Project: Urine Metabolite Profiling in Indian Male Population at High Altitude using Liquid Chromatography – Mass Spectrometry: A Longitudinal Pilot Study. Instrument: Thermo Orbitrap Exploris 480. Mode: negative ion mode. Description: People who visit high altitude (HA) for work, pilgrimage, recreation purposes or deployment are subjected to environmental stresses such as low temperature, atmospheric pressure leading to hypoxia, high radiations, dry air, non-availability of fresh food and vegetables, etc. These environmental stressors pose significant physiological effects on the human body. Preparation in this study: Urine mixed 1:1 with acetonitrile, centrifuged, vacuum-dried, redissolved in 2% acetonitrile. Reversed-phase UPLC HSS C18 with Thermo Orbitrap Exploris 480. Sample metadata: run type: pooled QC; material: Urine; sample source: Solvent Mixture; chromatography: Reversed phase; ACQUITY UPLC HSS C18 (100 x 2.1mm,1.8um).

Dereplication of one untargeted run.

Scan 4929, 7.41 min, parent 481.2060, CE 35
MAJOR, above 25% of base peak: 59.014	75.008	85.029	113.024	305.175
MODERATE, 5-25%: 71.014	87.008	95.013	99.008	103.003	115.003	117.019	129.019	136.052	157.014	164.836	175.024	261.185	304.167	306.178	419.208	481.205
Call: C24H33O10-; most likely C24H34O10 as [M-H]-. No structure assigned. Estimated probability 1.00.
Peak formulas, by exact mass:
  59.014 C2H3O2-
  71.014 C3H3O2-
  75.008 C2H3O3-
  85.029 C4H5O2-
  87.008 C3H3O3-
  95.013 C5H3O2-
  99.008 C4H3O3-
  103.003 C3H3O4-
  113.024 C5H5O3-
  115.003 C4H3O4-
  117.019 C4H5O4-
  129.019 C5H5O4-
  157.014 C6H5O5-
  175.024 C6H7O6-
  261.185 C17H25O2-
  304.167 C18H24O4-•
  305.175 C18H25O4-
  481.205 C24H33O10- (precursor)

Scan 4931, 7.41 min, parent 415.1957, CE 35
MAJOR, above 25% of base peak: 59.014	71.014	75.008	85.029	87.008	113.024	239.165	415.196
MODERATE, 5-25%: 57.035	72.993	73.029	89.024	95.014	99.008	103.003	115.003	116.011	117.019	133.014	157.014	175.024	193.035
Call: C20H31O9-; most likely C20H32O9 as [M-H]-. No structure assigned. Estimated probability 0.98.
Peak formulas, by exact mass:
  57.035 C3H5O-
  59.014 C2H3O2-
  71.014 C3H3O2-
  72.993 C2HO3-
  73.029 C3H5O2-
  75.008 C2H3O3-
  85.029 C4H5O2-
  87.008 C3H3O3-
  89.024 C3H5O3-
  95.014 C5H3O2-
  99.008 C4H3O3-
  103.003 C3H3O4-
  113.024 C5H5O3-
  115.003 C4H3O4-
  117.019 C4H5O4-
  133.014 C4H5O5-
  157.014 C6H5O5-
  175.024 C6H7O6-
  193.035 C6H9O7-
  239.165 C14H23O3-
  415.196 C20H31O9- (precursor)

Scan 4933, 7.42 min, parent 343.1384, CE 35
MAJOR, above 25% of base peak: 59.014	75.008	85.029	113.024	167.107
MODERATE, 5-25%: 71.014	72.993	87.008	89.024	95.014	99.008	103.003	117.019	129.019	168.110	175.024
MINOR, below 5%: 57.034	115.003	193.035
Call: C16H23O8-; most likely C16H24O8 as [M-H]-. No structure assigned. Estimated probability 0.99.
Peak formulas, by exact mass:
  57.034 C3H5O-
  59.014 C2H3O2-
  71.014 C3H3O2-
  72.993 C2HO3-
  75.008 C2H3O3-
  85.029 C4H5O2-
  87.008 C3H3O3-
  89.024 C3H5O3-
  95.014 C5H3O2-
  99.008 C4H3O3-
  103.003 C3H3O4-
  113.024 C5H5O3-
  115.003 C4H3O4-
  117.019 C4H5O4-
  129.019 C5H5O4-
  167.107 C10H15O2-
  175.024 C6H7O6-
  193.035 C6H9O7-

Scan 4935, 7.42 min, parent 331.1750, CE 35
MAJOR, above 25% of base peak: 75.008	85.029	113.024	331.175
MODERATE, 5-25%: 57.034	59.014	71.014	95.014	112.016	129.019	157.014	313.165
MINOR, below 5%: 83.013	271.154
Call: The ion is C16H27O7-. Estimated probability 1.00.
Peak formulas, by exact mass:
  57.034 C3H5O-
  59.014 C2H3O2-
  71.014 C3H3O2-
  75.008 C2H3O3-
  83.013 C4H3O2-
  85.029 C4H5O2-
  95.014 C5H3O2-
  113.024 C5H5O3-
  129.019 C5H5O4-
  157.014 C6H5O5-
  271.154 C14H23O5- (loss of C2H4O2)
  313.165 C16H25O6- (loss of H2O)
  331.175 C16H27O7- (precursor)

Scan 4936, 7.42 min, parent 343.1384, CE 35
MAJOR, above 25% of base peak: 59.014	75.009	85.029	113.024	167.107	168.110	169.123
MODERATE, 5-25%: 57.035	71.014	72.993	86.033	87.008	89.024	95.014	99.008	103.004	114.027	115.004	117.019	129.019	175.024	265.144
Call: C16H23O8-; most likely C16H24O8 as [M-H]-. No structure assigned. Estimated probability 0.99.
Peak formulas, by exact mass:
  57.035 C3H5O-
  59.014 C2H3O2-
  71.014 C3H3O2-
  72.993 C2HO3-
  75.009 C2H3O3-
  85.029 C4H5O2-
  87.008 C3H3O3-
  89.024 C3H5O3-
  95.014 C5H3O2-
  99.008 C4H3O3-
  103.004 C3H3O4-
  113.024 C5H5O3-
  115.004 C4H3O4-
  117.019 C4H5O4-
  129.019 C5H5O4-
  167.107 C10H15O2-
  169.123 C10H17O2-
  175.024 C6H7O6-
  265.144 C15H21O4- (loss of CH2O4)

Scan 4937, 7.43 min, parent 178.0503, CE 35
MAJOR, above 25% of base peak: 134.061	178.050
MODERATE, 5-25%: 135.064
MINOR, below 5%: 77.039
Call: The ion is C9H8NO3-. Estimated probability 1.00.
Peak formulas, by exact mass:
  77.039 C6H5-
  134.061 C8H8NO- (loss of CO2)
  178.050 C9H8NO3- (precursor)

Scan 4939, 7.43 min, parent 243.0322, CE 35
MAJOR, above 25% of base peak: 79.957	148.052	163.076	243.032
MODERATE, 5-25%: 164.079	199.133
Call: C10H11O5S-; most likely C10H12O5S as [M-H]-. No structure assigned. Class: Organic sulfuric acids and derivatives. Estimated probability 0.99.
Possible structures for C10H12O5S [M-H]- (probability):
  eugenol sulfate, C=CCc1ccc(OS(=O)(=O)O)c(OC)c1: 0.37
  none of these: 0.63
Peak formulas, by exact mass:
  148.052 C9H8O2-•
  163.076 C10H11O2- (loss of SO3)
  243.032 C10H11O5S- (precursor)

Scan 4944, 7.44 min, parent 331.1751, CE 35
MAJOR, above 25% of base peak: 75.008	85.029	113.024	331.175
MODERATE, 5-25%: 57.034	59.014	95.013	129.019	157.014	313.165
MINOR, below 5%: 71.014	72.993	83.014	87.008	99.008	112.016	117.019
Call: The ion is C16H27O7-. Estimated probability 1.00.
Peak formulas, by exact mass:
  57.034 C3H5O-
  59.014 C2H3O2-
  71.014 C3H3O2-
  72.993 C2HO3-
  75.008 C2H3O3-
  83.014 C4H3O2-
  85.029 C4H5O2-
  87.008 C3H3O3-
  95.013 C5H3O2-
  99.008 C4H3O3-
  113.024 C5H5O3-
  117.019 C4H5O4-
  129.019 C5H5O4-
  157.014 C6H5O5-
  313.165 C16H25O6- (loss of H2O)
  331.175 C16H27O7- (precursor)

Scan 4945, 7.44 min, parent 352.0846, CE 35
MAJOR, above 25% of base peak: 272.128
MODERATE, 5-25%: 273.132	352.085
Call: C16H18NO6S-; most likely C16H19NO6S as [M-H]-. No structure assigned. Estimated probability 0.79.
Peak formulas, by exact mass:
  272.128 C16H18NO3- (loss of SO3)
  352.085 C16H18NO6S- (precursor)

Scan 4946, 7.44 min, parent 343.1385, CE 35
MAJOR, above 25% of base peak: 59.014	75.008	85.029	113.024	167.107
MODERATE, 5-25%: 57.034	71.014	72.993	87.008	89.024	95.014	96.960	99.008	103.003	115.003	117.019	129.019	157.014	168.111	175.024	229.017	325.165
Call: C16H23O8-; most likely C16H24O8 as [M-H]-. No structure assigned. Estimated probability 0.99.
Peak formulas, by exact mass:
  57.034 C3H5O-
  59.014 C2H3O2-
  71.014 C3H3O2-
  72.993 C2HO3-
  75.008 C2H3O3-
  85.029 C4H5O2-
  87.008 C3H3O3-
  89.024 C3H5O3-
  95.014 C5H3O2-
  99.008 C4H3O3-
  103.003 C3H3O4-
  113.024 C5H5O3-
  115.003 C4H3O4-
  117.019 C4H5O4-
  129.019 C5H5O4-
  157.014 C6H5O5-
  167.107 C10H15O2-
  175.024 C6H7O6-

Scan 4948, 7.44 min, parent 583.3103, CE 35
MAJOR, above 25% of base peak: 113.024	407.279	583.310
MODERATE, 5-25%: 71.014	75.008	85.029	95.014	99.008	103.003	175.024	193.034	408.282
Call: The ion is C30H47O11-. Class: Steroids and steroid derivatives. Estimated probability 0.99.
Peak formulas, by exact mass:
  71.014 C3H3O2-
  75.008 C2H3O3-
  85.029 C4H5O2-
  95.014 C5H3O2-
  99.008 C4H3O3-
  103.003 C3H3O4-
  113.024 C5H5O3-
  175.024 C6H7O6-
  193.034 C6H9O7-
  407.279 C24H39O5-
  583.310 C30H47O11- (precursor)

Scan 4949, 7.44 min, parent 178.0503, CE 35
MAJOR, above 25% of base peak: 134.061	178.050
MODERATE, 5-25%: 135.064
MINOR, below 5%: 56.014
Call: The ion is C9H8NO3-. Estimated probability 1.00.
Peak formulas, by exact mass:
  56.014 C2H2NO-
  134.061 C8H8NO- (loss of CO2)
  178.050 C9H8NO3- (precursor)

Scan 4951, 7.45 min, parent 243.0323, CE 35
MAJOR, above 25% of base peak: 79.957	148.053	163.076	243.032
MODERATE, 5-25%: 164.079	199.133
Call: C10H11O5S-; most likely C10H12O5S as [M-H]-. No structure assigned. Class: Organic sulfuric acids and derivatives. Estimated probability 0.99.
Possible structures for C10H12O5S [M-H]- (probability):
  eugenol sulfate, C=CCc1ccc(OS(=O)(=O)O)c(OC)c1: 0.37
  none of these: 0.63
Peak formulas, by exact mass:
  148.053 C9H8O2-•
  163.076 C10H11O2- (loss of SO3)
  243.032 C10H11O5S- (precursor)

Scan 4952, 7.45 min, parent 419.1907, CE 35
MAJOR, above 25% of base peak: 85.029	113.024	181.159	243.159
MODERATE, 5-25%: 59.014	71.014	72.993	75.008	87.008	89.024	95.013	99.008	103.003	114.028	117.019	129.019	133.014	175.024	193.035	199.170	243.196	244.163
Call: The ion is C19H31O10-. Estimated probability 1.00.
Peak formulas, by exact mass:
  59.014 C2H3O2-
  71.014 C3H3O2-
  72.993 C2HO3-
  75.008 C2H3O3-
  85.029 C4H5O2-
  87.008 C3H3O3-
  89.024 C3H5O3-
  95.013 C5H3O2-
  99.008 C4H3O3-
  103.003 C3H3O4-
  113.024 C5H5O3-
  117.019 C4H5O4-
  129.019 C5H5O4-
  133.014 C4H5O5-
  175.024 C6H7O6-
  181.159 C12H21O-
  193.035 C6H9O7-
  199.170 C12H23O2-
  243.159 C13H23O4-
  243.196 C14H27O3-

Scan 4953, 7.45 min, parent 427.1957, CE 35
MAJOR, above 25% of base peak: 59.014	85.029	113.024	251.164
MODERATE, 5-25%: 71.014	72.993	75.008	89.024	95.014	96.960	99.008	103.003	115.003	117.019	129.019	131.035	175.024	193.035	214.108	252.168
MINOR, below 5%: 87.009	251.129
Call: C21H31O9-; most likely C21H32O9 as [M-H]-. No structure assigned. Estimated probability 0.94.
Peak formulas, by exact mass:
  59.014 C2H3O2-
  71.014 C3H3O2-
  72.993 C2HO3-
  75.008 C2H3O3-
  85.029 C4H5O2-
  87.009 C3H3O3-
  89.024 C3H5O3-
  95.014 C5H3O2-
  99.008 C4H3O3-
  103.003 C3H3O4-
  113.024 C5H5O3-
  115.003 C4H3O4-
  117.019 C4H5O4-
  129.019 C5H5O4-
  131.035 C5H7O4-
  175.024 C6H7O6-
  193.035 C6H9O7-
  251.129 C14H19O4-
  251.164 C15H23O3-

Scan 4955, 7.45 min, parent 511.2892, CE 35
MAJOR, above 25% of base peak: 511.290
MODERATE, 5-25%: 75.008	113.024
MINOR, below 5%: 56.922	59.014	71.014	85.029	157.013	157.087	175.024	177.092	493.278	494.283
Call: C27H43O9-; most likely C27H44O9 as [M-H]-. No structure assigned. Class: Steroids and steroid derivatives. Estimated probability 0.98.
Possible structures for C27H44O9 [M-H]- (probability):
  CC12CCC(O)CC1CCC1C2CCC2(C)C(C(CO)OC3OC(C(=O)O)C(O)C(O)C3O)CCC12: 0.18
  Pregnanetriol 3a-O-b-glucuronide, CC(O)C1(O)CCC2C3CCC4CC(OC5OC(C(=O)O)C(O)C(O)C5O)CCC4(C)C3CCC21C: 0.09
  CC(O)C1CCC2C3CC(OC4OC(C(=O)O)C(O)C(O)C4O)C4CC(O)CCC4(C)C3CCC12C: 0.07
  CC(O)C1CCC2C3CC(O)C4CC(OC5OC(C(=O)O)C(O)C(O)C5O)CCC4(C)C3CCC12C: 0.06
  CC(OC1OC(C(=O)O)C(O)C(O)C1O)C1CCC2C3CC(O)C4CC(O)CCC4(C)C3CCC12C: 0.03
  none of these: 0.57
Peak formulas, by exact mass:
  59.014 C2H3O2-
  71.014 C3H3O2-
  75.008 C2H3O3-
  85.029 C4H5O2-
  113.024 C5H5O3-
  157.013 C6H5O5-
  157.087 C8H13O3-
  175.024 C6H7O6-
  177.092 C11H13O2-
  493.278 C27H41O8- (loss of H2O)
  511.290 C27H43O9- (precursor)

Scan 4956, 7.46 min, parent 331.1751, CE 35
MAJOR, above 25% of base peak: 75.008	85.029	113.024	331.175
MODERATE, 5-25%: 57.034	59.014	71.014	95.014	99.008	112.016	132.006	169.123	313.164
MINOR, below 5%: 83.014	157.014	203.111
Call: The ion is C16H27O7-. Estimated probability 1.00.
Peak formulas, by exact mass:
  57.034 C3H5O-
  59.014 C2H3O2-
  71.014 C3H3O2-
  75.008 C2H3O3-
  83.014 C4H3O2-
  85.029 C4H5O2-
  95.014 C5H3O2-
  99.008 C4H3O3-
  113.024 C5H5O3-
  157.014 C6H5O5-
  169.123 C10H17O2-
  313.164 C16H25O6- (loss of H2O)
  331.175 C16H27O7- (precursor)

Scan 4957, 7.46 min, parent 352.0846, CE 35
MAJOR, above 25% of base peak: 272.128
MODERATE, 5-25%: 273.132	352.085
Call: C16H18NO6S-; most likely C16H19NO6S as [M-H]-. No structure assigned. Estimated probability 0.79.
Peak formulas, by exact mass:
  272.128 C16H18NO3- (loss of SO3)
  352.085 C16H18NO6S- (precursor)

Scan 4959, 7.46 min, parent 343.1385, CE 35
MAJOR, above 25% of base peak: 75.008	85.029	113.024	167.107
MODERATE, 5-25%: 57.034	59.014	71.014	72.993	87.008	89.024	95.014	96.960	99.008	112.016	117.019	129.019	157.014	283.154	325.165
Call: C16H23O8-; most likely C16H24O8 as [M-H]-. No structure assigned. Estimated probability 0.97.
Peak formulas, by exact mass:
  57.034 C3H5O-
  59.014 C2H3O2-
  71.014 C3H3O2-
  72.993 C2HO3-
  75.008 C2H3O3-
  85.029 C4H5O2-
  87.008 C3H3O3-
  89.024 C3H5O3-
  95.014 C5H3O2-
  99.008 C4H3O3-
  113.024 C5H5O3-
  117.019 C4H5O4-
  129.019 C5H5O4-
  157.014 C6H5O5-
  167.107 C10H15O2-

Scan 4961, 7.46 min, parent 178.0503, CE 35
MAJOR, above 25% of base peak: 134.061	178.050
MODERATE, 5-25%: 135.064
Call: The ion is C9H8NO3-. Estimated probability 1.00.
Peak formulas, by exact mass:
  134.061 C8H8NO- (loss of CO2)
  178.050 C9H8NO3- (precursor)

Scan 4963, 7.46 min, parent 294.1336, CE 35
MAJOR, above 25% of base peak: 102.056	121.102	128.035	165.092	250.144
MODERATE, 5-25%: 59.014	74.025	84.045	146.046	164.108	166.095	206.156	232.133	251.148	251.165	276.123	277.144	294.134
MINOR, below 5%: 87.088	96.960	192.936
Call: The ion is C15H20NO5-. Class: Carboxylic acids and derivatives. Estimated probability 1.00.
Peak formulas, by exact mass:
  59.014 C2H3O2-
  74.025 C2H4NO2-
  84.045 C4H6NO-
  102.056 C4H8NO2-
  121.102 C9H13-
  128.035 C5H6NO3-
  146.046 C5H8NO4-
  164.108 C10H14NO-
  165.092 C10H13O2-
  232.133 C14H18NO2- (loss of CH2O3)
  250.144 C14H20NO3- (loss of CO2)
  276.123 C15H18NO4- (loss of H2O)
  294.134 C15H20NO5- (precursor)

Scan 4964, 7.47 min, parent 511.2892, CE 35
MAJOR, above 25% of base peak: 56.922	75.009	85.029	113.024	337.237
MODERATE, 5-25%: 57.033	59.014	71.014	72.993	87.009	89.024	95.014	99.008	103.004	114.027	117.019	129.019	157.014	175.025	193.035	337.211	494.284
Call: C27H43O9-; most likely C27H44O9 as [M-H]-. No structure assigned. Estimated probability 0.76.
Possible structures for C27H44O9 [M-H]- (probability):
  CC12CCC(O)CC1CCC1C2CCC2(C)C(C(CO)OC3OC(C(=O)O)C(O)C(O)C3O)CCC12: 0.09
  CC(O)C1CCC2C3CC(OC4OC(C(=O)O)C(O)C(O)C4O)C4CC(O)CCC4(C)C3CCC12C: 0.03
  none of these: 0.88
Peak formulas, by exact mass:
  59.014 C2H3O2-
  71.014 C3H3O2-
  72.993 C2HO3-
  75.009 C2H3O3-
  85.029 C4H5O2-
  87.009 C3H3O3-
  89.024 C3H5O3-
  95.014 C5H3O2-
  99.008 C4H3O3-
  103.004 C3H3O4-
  113.024 C5H5O3-
  117.019 C4H5O4-
  129.019 C5H5O4-
  157.014 C6H5O5-
  175.025 C6H7O6-
  193.035 C6H9O7-
  337.237 C20H33O4-

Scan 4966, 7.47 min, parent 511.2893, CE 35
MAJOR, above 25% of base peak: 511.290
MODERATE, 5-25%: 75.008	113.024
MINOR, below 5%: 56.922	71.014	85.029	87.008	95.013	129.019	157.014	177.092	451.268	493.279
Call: C27H43O9-; most likely C27H44O9 as [M-H]-. No structure assigned. Class: Steroids and steroid derivatives. Estimated probability 0.98.
Possible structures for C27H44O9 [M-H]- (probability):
  CC12CCC(O)CC1CCC1C2CCC2(C)C(C(CO)OC3OC(C(=O)O)C(O)C(O)C3O)CCC12: 0.18
  Pregnanetriol 3a-O-b-glucuronide, CC(O)C1(O)CCC2C3CCC4CC(OC5OC(C(=O)O)C(O)C(O)C5O)CCC4(C)C3CCC21C: 0.09
  CC(O)C1CCC2C3CC(OC4OC(C(=O)O)C(O)C(O)C4O)C4CC(O)CCC4(C)C3CCC12C: 0.07
  CC(O)C1CCC2C3CC(O)C4CC(OC5OC(C(=O)O)C(O)C(O)C5O)CCC4(C)C3CCC12C: 0.06
  CC(OC1OC(C(=O)O)C(O)C(O)C1O)C1CCC2C3CC(O)C4CC(O)CCC4(C)C3CCC12C: 0.03
  none of these: 0.57
Peak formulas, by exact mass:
  71.014 C3H3O2-
  75.008 C2H3O3-
  85.029 C4H5O2-
  87.008 C3H3O3-
  95.013 C5H3O2-
  113.024 C5H5O3-
  129.019 C5H5O4-
  157.014 C6H5O5-
  177.092 C11H13O2-
  451.268 C25H39O7- (loss of C2H4O2)
  493.279 C27H41O8- (loss of H2O)
  511.290 C27H43O9- (precursor)

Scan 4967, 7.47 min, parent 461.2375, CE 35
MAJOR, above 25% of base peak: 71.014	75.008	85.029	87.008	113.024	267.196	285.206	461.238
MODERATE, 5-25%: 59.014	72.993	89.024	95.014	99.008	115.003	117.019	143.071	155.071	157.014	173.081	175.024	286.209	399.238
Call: C22H37O10-; most likely C22H38O10 as [M-H]-. No structure assigned. Estimated probability 0.99.
Peak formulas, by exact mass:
  59.014 C2H3O2-
  71.014 C3H3O2-
  72.993 C2HO3-
  75.008 C2H3O3-
  85.029 C4H5O2-
  87.008 C3H3O3-
  89.024 C3H5O3-
  95.014 C5H3O2-
  99.008 C4H3O3-
  113.024 C5H5O3-
  115.003 C4H3O4-
  117.019 C4H5O4-
  143.071 C7H11O3-
  155.071 C8H11O3-
  157.014 C6H5O5-
  173.081 C8H13O4-
  175.024 C6H7O6-
  267.196 C16H27O3-
  285.206 C16H29O4-
  399.238 C21H35O7- (loss of CH2O3)
  461.238 C22H37O10- (precursor)

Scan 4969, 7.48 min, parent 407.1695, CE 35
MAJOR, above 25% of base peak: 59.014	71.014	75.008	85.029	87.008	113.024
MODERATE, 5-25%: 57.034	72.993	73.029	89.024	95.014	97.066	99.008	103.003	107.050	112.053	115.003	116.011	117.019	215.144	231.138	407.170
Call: C21H27O8-; most likely C21H28O8 as [M-H]-. No structure assigned. Estimated probability 0.97.
Peak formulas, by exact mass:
  57.034 C3H5O-
  59.014 C2H3O2-
  71.014 C3H3O2-
  72.993 C2HO3-
  73.029 C3H5O2-
  75.008 C2H3O3-
  85.029 C4H5O2-
  87.008 C3H3O3-
  89.024 C3H5O3-
  95.014 C5H3O2-
  97.066 C6H9O-
  99.008 C4H3O3-
  103.003 C3H3O4-
  107.050 C7H7O-
  113.024 C5H5O3-
  115.003 C4H3O4-
  117.019 C4H5O4-
  215.144 C15H19O-
  231.138 C15H19O2-
  407.170 C21H27O8- (precursor)
